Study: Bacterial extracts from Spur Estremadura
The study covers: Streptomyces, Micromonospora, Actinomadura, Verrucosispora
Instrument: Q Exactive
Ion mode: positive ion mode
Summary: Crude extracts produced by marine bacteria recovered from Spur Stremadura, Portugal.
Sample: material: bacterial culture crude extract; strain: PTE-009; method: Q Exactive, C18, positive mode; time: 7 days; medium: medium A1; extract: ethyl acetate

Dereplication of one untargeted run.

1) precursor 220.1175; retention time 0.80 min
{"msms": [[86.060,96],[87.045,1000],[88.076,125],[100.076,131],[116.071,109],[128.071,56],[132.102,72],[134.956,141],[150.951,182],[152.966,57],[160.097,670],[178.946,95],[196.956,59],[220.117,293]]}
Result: Likely formula C9H17NO5 ([M+H]+, ion C9H18NO5+).
Annotated peaks: 220.117 precursor; 160.097 C7H14NO3+ (loss of C2H4O2); 132.102 C6H14NO2+ (loss of C3H4O3); 128.071 C6H10NO2+ (loss of C3H8O3); 116.071 C5H10NO2+ (loss of C4H8O3); 100.076 C5H10NO+ (loss of C4H8O4); 88.076 C4H10NO+ (loss of C5H8O4); 87.045 C4H7O2+ (loss of C5H11NO3); 86.060 C4H8NO+ (loss of C5H10O4)

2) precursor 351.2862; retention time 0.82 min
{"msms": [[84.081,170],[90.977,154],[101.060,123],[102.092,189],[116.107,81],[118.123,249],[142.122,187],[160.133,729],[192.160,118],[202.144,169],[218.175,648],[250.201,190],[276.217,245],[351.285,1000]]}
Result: Likely formula C17H38N2O5 ([M+H]+, ion C17H39N2O5+).
Annotated peaks: 351.285 precursor; 276.217 C14H30NO4+ (loss of C3H9NO); 250.201 C12H28NO4+ (loss of C5H11NO); 218.175 C11H24NO3+ (loss of C6H15NO2); 192.160 C9H22NO3+ (loss of C8H17NO2); 160.133 C8H18NO2+ (loss of C9H21NO3); 142.122 C8H16NO+; 118.123 C6H16NO+; 116.107 C6H14NO+; 102.092 C5H12NO+; 101.060 C5H9O2+; 84.081 C5H10N+

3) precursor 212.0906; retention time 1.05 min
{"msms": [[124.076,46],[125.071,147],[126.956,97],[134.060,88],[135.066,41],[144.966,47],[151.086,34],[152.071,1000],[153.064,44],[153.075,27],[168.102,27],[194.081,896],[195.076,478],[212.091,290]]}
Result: Likely formula C10H13NO4 ([M+H]+, ion C10H14NO4+).
Annotated peaks: 212.091 precursor; 194.081 C10H12NO3+ (loss of H2O); 152.071 C8H10NO2+ (loss of C2H4O2); 135.066 C5H11O4+ (loss of C5H3N); 134.060 C8H8NO+ (loss of C2H6O3); 124.076 C7H10NO+ (loss of C3H4O3)
Possible structures for C10H13NO4 [M+H]+ (probability): CC(=O)OCc1c(CO)cnc(C)c1O, p=0.08; CC(=O)OCc1cnc(C)c(O)c1CO (in silico), p=0.03; not listed, p=0.89

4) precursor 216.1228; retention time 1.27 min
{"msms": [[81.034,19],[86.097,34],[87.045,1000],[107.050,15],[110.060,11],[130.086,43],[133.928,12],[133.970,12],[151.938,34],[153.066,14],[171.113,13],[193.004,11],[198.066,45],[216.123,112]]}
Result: The ion is C10H18NO4+.
Annotated peaks: 216.123 precursor; 130.086 C6H12NO2+ (loss of C4H6O2); 87.045 C4H7O2+ (loss of C6H11NO2)

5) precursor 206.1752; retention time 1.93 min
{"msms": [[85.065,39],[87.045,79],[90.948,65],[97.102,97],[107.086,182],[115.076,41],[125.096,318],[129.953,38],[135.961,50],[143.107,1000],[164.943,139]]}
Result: Likely formula C10H20O3 ([M+NH4]+, ion C10H24NO3+).
Annotated peaks: 143.107 C8H15O2+ (loss of C2H9NO); 125.096 C8H13O+ (loss of C2H11NO2); 107.086 C8H11+ (loss of C2H13NO3); 97.102 C7H13+ (loss of C3H11NO3); 87.045 C4H7O2+ (loss of C6H17NO)

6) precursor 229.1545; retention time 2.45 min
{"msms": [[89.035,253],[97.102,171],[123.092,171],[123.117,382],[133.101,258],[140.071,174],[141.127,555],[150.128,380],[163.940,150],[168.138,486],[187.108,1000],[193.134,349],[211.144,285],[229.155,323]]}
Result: Likely formula C11H20N2O3 ([M+H]+, ion C11H21N2O3+).
Annotated peaks: 229.155 precursor; 211.144 C11H19N2O2+ (loss of H2O); 193.134 C11H17N2O+ (loss of 2 H2O); 187.108 C8H15N2O3+ (loss of C3H6); 168.138 C10H18NO+ (loss of CH3NO2); 150.128 C10H16N+ (loss of CH5NO3); 141.127 C9H17O+ (loss of C2H4N2O2); 140.071 C7H10NO2+ (loss of C4H11NO); 133.101 C10H13+ (loss of CH8N2O3); 123.117 C9H15+ (loss of C2H6N2O3); 123.092 C7H11N2+ (loss of C4H10O3); 97.102 C7H13+ (loss of C4H8N2O3); 89.035 C2H5N2O2+ (loss of C9H16O)

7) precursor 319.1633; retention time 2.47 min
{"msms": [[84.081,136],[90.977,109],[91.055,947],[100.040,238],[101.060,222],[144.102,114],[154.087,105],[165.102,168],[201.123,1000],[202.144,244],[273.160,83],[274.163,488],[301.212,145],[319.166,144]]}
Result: Likely formula C17H22N2O4 ([M+H]+, ion C17H23N2O4+).
Annotated peaks: 319.166 precursor; 273.160 C16H21N2O2+ (loss of CH2O2); 201.123 C9H17N2O3+ (loss of C8H6O); 165.102 C9H13N2O+ (loss of C8H10O3); 154.087 C8H12NO2+ (loss of C9H11NO2); 144.102 C7H14NO2+ (loss of C10H9NO2); 101.060 C5H9O2+; 100.040 C4H6NO2+; 91.055 C7H7+; 84.081 C5H10N+
Possible structures for C17H22N2O4 [M+H]+ (probability): Terragine B, O=C(Cc1ccccc1)N(O)CCCCCN1C(=O)CCC1=O, p=0.41; not listed, p=0.59

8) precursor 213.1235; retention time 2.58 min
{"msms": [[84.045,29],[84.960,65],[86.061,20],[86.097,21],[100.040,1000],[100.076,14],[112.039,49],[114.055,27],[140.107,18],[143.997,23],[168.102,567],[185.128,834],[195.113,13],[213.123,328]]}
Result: The ion is C10H17N2O3+.
Annotated peaks: 213.123 precursor; 185.128 C9H17N2O2+ (loss of CO); 168.102 C9H14NO2+ (loss of CH3NO); 112.039 C5H6NO2+ (loss of C5H11NO); 100.040 C4H6NO2+ (loss of C6H11NO)

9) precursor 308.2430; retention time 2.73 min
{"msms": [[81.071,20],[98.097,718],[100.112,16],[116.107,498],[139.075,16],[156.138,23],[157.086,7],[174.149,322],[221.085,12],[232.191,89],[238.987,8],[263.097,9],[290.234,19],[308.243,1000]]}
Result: Likely formula C15H33NO5 ([M+H]+, ion C15H34NO5+). Class: Organooxygen compounds.
Annotated peaks: 308.243 precursor; 232.191 C12H26NO3+ (loss of C3H8O2); 174.149 C9H20NO2+ (loss of C6H14O3); 116.107 C6H14NO+ (loss of C9H20O4); 98.097 C6H12N+

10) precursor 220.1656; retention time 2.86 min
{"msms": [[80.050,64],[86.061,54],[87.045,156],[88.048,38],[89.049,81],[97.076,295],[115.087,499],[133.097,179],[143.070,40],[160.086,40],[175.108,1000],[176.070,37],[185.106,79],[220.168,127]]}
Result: The ion is C9H22N3O3+.
Annotated peaks: 220.168 precursor; 175.108 C7H15N2O3+ (loss of C2H7N); 133.097 C5H13N2O2+ (loss of C4H9NO); 115.087 C5H11N2O+ (loss of C4H11NO2); 97.076 C5H9N2+ (loss of C4H13NO3); 87.045 C4H7O2+ (loss of C5H15N3O); 86.061 C4H8NO+ (loss of C5H14N2O2); 80.050 C5H6N+ (loss of C4H16N2O3)

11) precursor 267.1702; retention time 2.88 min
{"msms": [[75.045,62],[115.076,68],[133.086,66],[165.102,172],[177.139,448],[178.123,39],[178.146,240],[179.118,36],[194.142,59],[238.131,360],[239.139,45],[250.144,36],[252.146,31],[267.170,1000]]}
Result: Likely formula C14H22N2O3 ([M+H]+, ion C14H23N2O3+).
Annotated peaks: 267.170 precursor; 250.144 C14H20NO3+ (loss of NH3); 239.139 C12H19N2O3+ (loss of C2H4); 179.118 C10H15N2O+ (loss of C4H8O2); 178.123 C11H16NO+ (loss of C3H7NO2); 177.139 C11H17N2+ (loss of C3H6O3); 165.102 C9H13N2O+ (loss of C5H10O2); 115.076 C6H11O2+ (loss of C8H12N2O); 75.045 C3H7O2+ (loss of C11H16N2O)

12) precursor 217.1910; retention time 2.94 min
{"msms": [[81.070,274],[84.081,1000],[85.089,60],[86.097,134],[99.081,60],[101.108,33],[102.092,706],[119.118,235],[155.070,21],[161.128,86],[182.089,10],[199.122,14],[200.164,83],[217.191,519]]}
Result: Likely formula C11H24N2O2 ([M+H]+, ion C11H25N2O2+).
Annotated peaks: 217.191 precursor; 200.164 C11H22NO2+ (loss of NH3); 161.128 C7H17N2O2+ (loss of C4H8); 119.118 C5H15N2O+ (loss of C6H10O); 102.092 C5H12NO+ (loss of C6H13NO); 99.081 C6H11O+ (loss of C5H14N2O); 86.097 C5H12N+ (loss of C6H13NO2); 84.081 C5H10N+ (loss of C6H15NO2); 81.070 C6H9+ (loss of C5H16N2O2)
Possible structures for C11H24N2O2 [M+H]+ (probability): CC(C)CCC(=O)N(O)CCCCCN (in silico), p=0.08; CCCCCC(=O)N(O)CCCCCN (in silico), p=0.03; not listed, p=0.89
